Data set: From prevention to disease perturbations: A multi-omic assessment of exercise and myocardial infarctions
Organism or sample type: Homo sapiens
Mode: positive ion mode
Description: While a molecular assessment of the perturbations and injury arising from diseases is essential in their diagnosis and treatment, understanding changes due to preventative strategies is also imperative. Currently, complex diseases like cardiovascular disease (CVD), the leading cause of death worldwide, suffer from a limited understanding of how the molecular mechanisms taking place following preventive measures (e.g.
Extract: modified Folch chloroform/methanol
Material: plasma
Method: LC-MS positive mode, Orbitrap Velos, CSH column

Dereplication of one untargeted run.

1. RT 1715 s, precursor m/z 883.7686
	95.085(23) = C7H11+
	577.519(134) = C37H69O4+
	578.523(43)
	579.534(133)
	580.539(41)
	599.501(130) = C37H68NaO4+
	600.504(42)
	601.517(102)
	602.520(33)
	605.550(139) = C39H73O4+
	606.554(48)
	627.532(131) = C39H72NaO4+
	628.536(45)
	883.772(999) = C55H104NaO6+ precursor
Result: Likely formula C55H104O6 ([M+Na]+, ion C55H104NaO6+). Class: Glycerolipids. Confidence 0.99.

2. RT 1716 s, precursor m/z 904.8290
	95.085(129) = C7H11+
	108.876(55)
	109.101(130) = C8H13+
	203.103(66)
	265.254(115) = C18H33O+
	306.851(62)
	315.875(55)
	448.159(63)
	603.533(679) = C39H71O4+
	605.550(999) = C39H73O4+
	607.561(75)
	640.087(62)
	715.977(52)
	868.324(60)
Result: Level 3: TG 54:2 | C57H106O6 | [M+NH4]+.

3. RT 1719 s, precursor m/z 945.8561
	575.526(240) = C34H71O6+
	601.534(225)
	602.563(206) = C40H74O3+•
	603.563(645) = C35H75N2O5+
	604.573(350)
	645.628(959) = C42H81N2O2+
	646.636(999)
	647.629(483)
	648.645(339)
	671.662(275) = C41H87N2O4+
	884.860(249)
	885.849(401) = C58H111NO4+•
	927.892(752)
	928.916(605)
Result: Composition C59H113N2O6+; not identified further. Another ion of the same compound would help confirm this. Confidence 0.90.
